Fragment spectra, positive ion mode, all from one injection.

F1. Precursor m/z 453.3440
# strong (>15%)
100.112 [C6H14N+] 111.044 [C6H7O2+] 128.071 [C6H10NO2+] 171.066 [C8H11O4+] 182.154 [C11H20NO+] 209.165 [C12H21N2O+] 210.149 [C12H20NO2+] 226.192 [C12H24N3O+] 227.176 [C12H23N2O2+] 276.728 343.307 [C18H39N4O2+] 389.812 444.339 453.344 [precursor]
Interpretation: The ion is C24H45N4O4+. Retention time: 350 s.

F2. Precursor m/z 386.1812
# strong (>15%)
163.076 [C10H11O2+] 231.102 245.117 [C15H17O3+] 273.112 [C16H17O4+] 291.123 [C16H19O5+] 305.138 [C17H21O5+] 309.133 [C16H21O6+] 319.118 [C17H19O6+] 323.149 [C17H23O6+] 333.133 [C18H21O6+] 337.129 [C17H21O7+] 351.144 [C18H23O7+] 354.156 [C17H24NO7+] 369.155 [C18H25O8+]
Interpretation: The ion is C18H28NO8+. Retention time: 357 s.

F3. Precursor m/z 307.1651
# strong (>15%)
84.044 [C4H6NO+] 105.070 [C8H9+] 122.096 [C8H12N+] 144.065 [C6H10NO3+] 188.107 [C12H14NO+] 247.144 [C14H19N2O2+]
# weak (<15%)
116.071 [C5H10NO2+] 186.076 [C8H12NO4+] 187.123 [C12H15N2+] 205.134 [C12H17N2O+] 233.129 [C13H17N2O2+] 248.128 [C14H18NO3+] 275.139 [C15H19N2O3+] 307.165 [precursor]
Interpretation: Ion C16H23N2O4+, likely [M+H]+ of C16H22N2O4; structure open. Class: Carboxylic acids and derivatives. Retention time: 332 s.
Structure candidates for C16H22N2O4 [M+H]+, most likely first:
COC(=O)C(CCC(=O)NCCc1ccccc1)NC(C)=O (in silico) 21%
something else 79%

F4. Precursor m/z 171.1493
# strong (>15%)
89.071 [C3H9N2O+] 171.149 [precursor]
# weak (<15%)
83.086 [C6H11+] 93.070 95.086 97.065 [C6H9O+] 107.086 135.117
Interpretation: The ion is C9H19N2O+. Retention time: 336 s.

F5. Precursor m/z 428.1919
# strong (>15%)
255.102 273.112 287.128 [C17H19O4+] 301.107 [C17H17O5+] 315.122 [C18H19O5+] 319.117 [C17H19O6+] 333.133 [C18H21O6+] 347.150 [C19H23O6+] 361.128 [C19H21O7+] 365.160 [C19H25O7+] 375.144 [C20H23O7+] 379.139 [C19H23O8+] 393.154 [C20H25O8+] 411.166 [C20H27O9+]
Interpretation: Ion C20H30NO9+, likely [M+NH4]+ of C20H26O9; structure open. Retention time: 353 s.

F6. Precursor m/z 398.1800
# strong (>15%)
89.060 [C4H9O2+] 257.118 [C16H17O3+] 275.128 [C16H19O4+] 285.112 [C17H17O4+] 303.123 [C17H19O5+] 317.138 [C18H21O5+] 321.134 [C17H21O6+] 331.118 [C18H19O6+] 335.149 [C18H23O6+] 345.171 349.129 [C18H21O7+] 363.144 [C19H23O7+] 363.181 381.153
Interpretation: Ion C19H28NO8+, likely [M+NH4]+ of C19H24O8; structure open. Retention time: 354 s.

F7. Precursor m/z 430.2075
# strong (>15%)
257.118 303.123 [C17H19O5+] 317.139 [C18H21O5+] 335.112 [C17H19O7+] 335.149 [C18H23O6+] 345.134 [C19H21O6+] 363.107 363.145 [C19H23O7+] 367.137 377.161 381.117 381.156 [C19H25O8+] 395.133 395.171 [C20H27O8+]
Interpretation: Ion C20H32NO9+, likely [M+NH4]+ of C20H28O9; structure open. Retention time: 350 s.

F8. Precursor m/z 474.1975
# strong (>15%)
301.107 305.102 319.118 329.101 [C18H17O6+] 333.133 [C18H21O6+] 347.113 [C18H19O7+] 361.128 [C19H21O7+] 361.166 365.122 379.139 [C19H23O8+] 407.129 425.140 439.154 447.348
Interpretation: The ion is C21H32NO11+. Retention time: 357 s.

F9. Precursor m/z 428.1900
# strong (>15%)
101.060 [C5H9O2+] 117.055 [C5H9O3+] 361.129 [C19H21O7+] 379.140 [C19H23O8+] 393.155 [C20H25O8+]
# weak (<15%)
161.081 [C7H13O4+] 273.113 287.128 [C17H19O4+] 315.123 [C18H19O5+] 333.134 [C18H21O6+] 351.145 [C18H23O7+] 365.161 [C19H25O7+] 375.144 [C20H23O7+] 411.167 [C20H27O9+]
Interpretation: Ion C20H30NO9+, likely [M+NH4]+ of C20H26O9; structure open. Retention time: 359 s.

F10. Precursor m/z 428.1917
# strong (>15%)
273.113 287.128 [C17H19O4+] 301.107 [C17H17O5+] 315.123 [C18H19O5+] 333.133 [C18H21O6+] 343.118 [C19H19O6+] 347.149 [C19H23O6+] 351.145 [C18H23O7+] 361.129 [C19H21O7+] 365.160 [C19H25O7+] 375.144 [C20H23O7+] 379.139 [C19H23O8+] 393.155 [C20H25O8+] 411.168
Interpretation: Ion C20H30NO9+, likely [M+NH4]+ of C20H26O9; structure open. Retention time: 341 s.

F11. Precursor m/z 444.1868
# strong (>15%)
271.097 289.107 303.123 [C17H19O5+] 317.102 [C17H17O6+] 331.118 [C18H19O6+] 331.154 [C19H23O5+] 335.112 [C17H19O7+] 349.128 [C18H21O7+] 363.144 [C19H23O7+] 377.123 [C19H21O8+] 377.161 391.131 395.131 409.143
Interpretation: The ion is C20H30NO10+. Retention time: 355 s.

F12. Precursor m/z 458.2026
# strong (>15%)
87.044 [C4H7O2+] 89.060 [C4H9O2+] 103.076 [C5H11O2+] 117.055 [C5H9O3+] 131.070 [C6H11O3+] 133.086 [C6H13O3+] 147.102 [C7H15O3+] 331.118 [C18H19O6+] 345.134 [C19H21O6+] 363.144 [C19H23O7+] 391.138 [C20H23O8+] 405.151 409.151 423.166 [C21H27O9+]
Interpretation: Ion C21H32NO10+, likely [M+NH4]+ of C21H28O10; structure open. Retention time: 355 s.

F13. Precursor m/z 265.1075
# strong (>15%)
149.024 [C8H5O3+] 207.066 [C11H11O4+] 265.108 [precursor]
# weak (<15%)
143.050 [C10H7O+] 159.081 161.060 [C10H9O2+] 173.097 177.091 [C11H13O2+] 189.055 [C11H9O3+] 205.085 205.121 233.095 247.060 247.096
Interpretation: The ion is C14H17O5+. Retention time: 319 s.

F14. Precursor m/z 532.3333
# strong (>15%)
81.070 [C6H9+] 87.044 [C4H7O2+] 89.060 [C4H9O2+] 99.081 [C6H11O+] 117.055 [C5H9O3+] 133.086 [C6H13O3+] 143.107 [C8H15O2+] 177.112 [C8H17O4+] 187.133 [C10H19O3+]
# weak (<15%)
161.081 [C7H13O4+] 179.093 195.123 [C8H19O5+] 447.347 515.306 [C23H47O12+]
Interpretation: Ion C23H50NO12+, likely [M+NH4]+ of C23H46O12; structure open. Retention time: 358 s.

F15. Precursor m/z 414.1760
# strong (>15%)
195.048 273.112 [C16H17O4+] 301.107 [C17H17O5+] 301.143 [C18H21O4+] 319.118 [C17H19O6+] 333.133 [C18H21O6+] 337.128 [C17H21O7+] 347.112 [C18H19O7+] 351.144 [C18H23O7+] 361.165 365.123 [C18H21O8+] 379.138 [C19H23O8+] 379.177 397.146
Interpretation: Ion C19H28NO9+, likely [M+NH4]+ of C19H24O9; structure open. Retention time: 331 s.

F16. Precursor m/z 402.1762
# strong (>15%)
247.097 261.112 [C15H17O4+] 275.092 [C15H15O5+] 289.107 [C16H17O5+] 307.118 [C16H19O6+] 317.102 [C17H17O6+] 321.133 [C17H21O6+] 325.128 [C16H21O7+] 335.112 [C17H19O7+] 339.144 [C17H23O7+] 349.128 [C18H21O7+] 353.124 [C17H21O8+] 367.139 [C18H23O8+] 385.150 [C18H25O9+]
Interpretation: Ion C18H28NO9+, likely [M+NH4]+ of C18H24O9; structure open. Retention time: 327 s.

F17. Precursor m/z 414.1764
# strong (>15%)
87.044 [C4H7O2+] 99.044 [C5H7O2+] 117.055 [C5H9O3+] 127.075 [C7H11O2+] 131.070 [C6H11O3+]
# weak (<15%)
157.086 [C8H13O3+] 161.081 [C7H13O4+] 318.097 [C16H16NO6+] 319.117 [C17H19O6+] 347.112 [C18H19O7+] 350.124 [C17H20NO7+] 379.137 382.150 [C18H24NO8+] 397.148
Interpretation: Ion C19H28NO9+, likely [M+NH4]+ of C19H24O9; structure open. Retention time: 323 s.

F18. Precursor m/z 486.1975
# strong (>15%)
99.044 [C5H7O2+] 187.061 [C8H11O5+] 451.160 [C22H27O10+]
# weak (<15%)
89.060 [C4H9O2+] 111.044 [C6H7O2+] 127.039 [C6H7O3+] 133.086 [C6H13O3+] 299.128 313.107 373.128 [C20H21O7+] 391.139 [C20H23O8+] 419.135 [C21H23O9+] 433.141 437.146 [C21H25O10+]
Interpretation: Ion C22H32NO11+, likely [M+NH4]+ of C22H28O11; structure open. Retention time: 318 s.
Structure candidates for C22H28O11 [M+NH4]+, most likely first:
COCOC1C(=O)OC2OC34C(=O)OC5CC(C(C)(C)C)C21C53C(O)C1OC(=O)C(C)C14O 6%
COC(=O)C12OCC34C(CC(C(C)=O)C(C)(CC(=O)O)C3CC1O)OC(=O)C(OC(C)=O)C24 (in silico) 5%
something else 89%

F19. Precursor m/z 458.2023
# strong (>15%)
87.044 [C4H7O2+] 117.055 [C5H9O3+] 127.076 [C7H11O2+] 285.112 313.107 [C18H17O5+] 331.118 [C18H19O6+] 345.134 [C19H21O6+] 363.145 [C19H23O7+] 373.129 [C20H21O7+] 377.163 391.140 [C20H23O8+] 405.154 [C21H25O8+] 409.154 423.171
Interpretation: Ion C21H32NO10+, likely [M+NH4]+ of C21H28O10; structure open. Retention time: 328 s.

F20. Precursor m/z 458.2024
# strong (>15%)
87.044 [C4H7O2+] 99.044 [C5H7O2+] 99.081 [C6H11O+] 117.055 [C5H9O3+] 131.070 [C6H11O3+] 143.107 [C8H15O2+] 317.138 [C18H21O5+] 331.118 [C18H19O6+] 345.134 [C19H21O6+] 363.145 [C19H23O7+] 391.139 [C20H23O8+] 405.154 [C21H25O8+] 409.153 423.168
Interpretation: Ion C21H32NO10+, likely [M+NH4]+ of C21H28O10; structure open. Retention time: 346 s.

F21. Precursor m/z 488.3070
# strong (>15%)
89.060 [C4H9O2+] 99.080 [C6H11O+] 117.055 [C5H9O3+] 133.086 [C6H13O3+] 471.280 [C21H43O11+]
# weak (<15%)
81.070 [C6H9+] 87.044 [C4H7O2+] 143.107 [C8H15O2+] 161.081 [C7H13O4+] 177.112 [C8H17O4+] 179.091 [C7H15O5+] 195.123 [C8H19O5+] 239.149 [C10H23O6+] 447.347
Interpretation: Ion C21H46NO11+, likely [M+NH4]+ of C21H42O11; structure open. Retention time: 344 s.

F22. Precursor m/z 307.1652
# strong (>15%)
84.045 [C4H6NO+] 105.070 [C8H9+] 122.097 [C8H12N+] 144.066 [C6H10NO3+] 188.107 [C12H14NO+] 190.086 [C11H12NO2+] 247.145
# weak (<15%)
145.101 [C11H13+] 159.117 [C12H15+] 186.076 [C8H12NO4+] 187.126 248.128 [C14H18NO3+] 275.138 289.145
Interpretation: Ion C16H23N2O4+, likely [M+H]+ of C16H22N2O4; structure open. Class: Carboxylic acids and derivatives. Retention time: 338 s.
Structure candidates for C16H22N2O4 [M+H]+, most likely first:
COC(=O)C(CCC(=O)NCCc1ccccc1)NC(C)=O (in silico) 21%
something else 79%

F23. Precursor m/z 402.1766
# strong (>15%)
247.097 261.113 [C15H17O4+] 275.092 [C15H15O5+] 285.010 289.107 [C16H17O5+] 307.118 [C16H19O6+] 321.133 [C17H21O6+] 325.128 [C16H21O7+] 335.113 [C17H19O7+] 339.144 [C17H23O7+] 349.128 [C18H21O7+] 353.124 [C17H21O8+] 367.139 [C18H23O8+] 385.150 [C18H25O9+]
Interpretation: Ion C18H28NO9+, likely [M+NH4]+ of C18H24O9; structure open. Retention time: 320 s.

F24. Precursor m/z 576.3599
# strong (>15%)
89.060 [C4H9O2+] 99.081 [C6H11O+] 117.055 [C5H9O3+] 133.086 [C6H13O3+]
# weak (<15%)
81.070 [C6H9+] 87.044 [C4H7O2+] 131.070 143.107 [C8H15O2+] 161.081 [C7H13O4+] 177.112 [C8H17O4+] 187.133 [C10H19O3+] 223.118 239.149 [C10H23O6+] 559.333 [C25H51O13+]
Interpretation: Ion C25H54NO13+, likely [M+NH4]+ of C25H50O13; structure open. Retention time: 360 s.

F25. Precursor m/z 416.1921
# strong (>15%)
243.102 261.113 271.097 [C16H15O4+] 275.129 [C16H19O4+] 289.108 [C16H17O5+] 303.124 [C17H19O5+] 307.118 [C16H19O6+] 321.134 [C17H21O6+] 331.119 [C18H19O6+] 335.150 [C18H23O6+] 349.130 [C18H21O7+] 363.145 [C19H23O7+] 367.141 381.155 [C19H25O8+]
Interpretation: Ion C19H30NO9+, likely [M+NH4]+ of C19H26O9; structure open. Retention time: 349 s.

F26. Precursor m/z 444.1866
# strong (>15%)
89.060 [C4H9O2+] 117.055 [C5H9O3+] 271.097 289.107 303.123 [C17H19O5+] 317.102 [C17H17O6+] 331.118 [C18H19O6+] 349.129 [C18H21O7+] 363.144 [C19H23O7+] 377.121 381.157 391.134 395.133 [C19H23O9+] 409.146
Interpretation: The ion is C20H30NO10+. Retention time: 333 s.

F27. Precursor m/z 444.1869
# strong (>15%)
89.060 [C4H9O2+] 133.086 [C6H13O3+] 271.097 289.107 303.122 [C17H19O5+] 317.102 [C17H17O6+] 331.117 [C18H19O6+] 331.155 [C19H23O5+] 335.113 [C17H19O7+] 349.129 [C18H21O7+] 363.144 [C19H23O7+] 377.123 [C19H21O8+] 395.129 409.144
Interpretation: Ion C20H30NO10+, likely [M+NH4]+ of C20H26O10; structure open. Retention time: 360 s.

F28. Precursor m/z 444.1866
# strong (>15%)
89.060 [C4H9O2+] 99.081 [C6H11O+] 117.055 [C5H9O3+] 133.086 [C6H13O3+] 143.107 [C8H15O2+] 409.147
# weak (<15%)
81.070 [C6H9+] 103.075 [C5H11O2+] 147.102 [C7H15O3+] 267.143 [C11H23O7+] 331.118 [C18H19O6+] 349.129 [C18H21O7+] 377.123 [C19H21O8+] 395.131
Interpretation: Ion C20H30NO10+, likely [M+NH4]+ of C20H26O10; structure open. Retention time: 326 s.

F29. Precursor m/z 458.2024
# strong (>15%)
115.076 [C6H11O2+] 117.055 [C5H9O3+] 285.112 299.128 [C18H19O4+] 317.139 [C18H21O5+] 331.118 [C18H19O6+] 345.134 [C19H21O6+] 349.129 [C18H21O7+] 363.145 [C19H23O7+] 373.128 [C20H21O7+] 391.140 [C20H23O8+] 405.153 409.154 423.168
Interpretation: The ion is C21H32NO10+. Retention time: 340 s.

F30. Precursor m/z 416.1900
# strong (>15%)
89.060 [C4H9O2+] 133.086 [C6H13O3+] 261.112 289.107 [C16H17O5+] 303.123 [C17H19O5+] 321.133 [C17H21O6+] 349.128 [C18H21O7+] 367.139 [C18H23O8+] 381.154 [C19H25O8+]
# weak (<15%)
90.063 99.081 [C6H11O+] 243.102 331.117 [C18H19O6+] 339.144 [C17H23O7+]
Interpretation: Ion C19H30NO9+, likely [M+NH4]+ of C19H26O9; structure open. Retention time: 357 s.

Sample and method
Source given for the study: environmental samples
Acquired on: Q Exactive
Preparation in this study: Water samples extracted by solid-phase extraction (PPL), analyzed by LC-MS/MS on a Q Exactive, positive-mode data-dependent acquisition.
Extract: solid-phase extraction (PPL)
Setting: coral reef, Moorea
Material: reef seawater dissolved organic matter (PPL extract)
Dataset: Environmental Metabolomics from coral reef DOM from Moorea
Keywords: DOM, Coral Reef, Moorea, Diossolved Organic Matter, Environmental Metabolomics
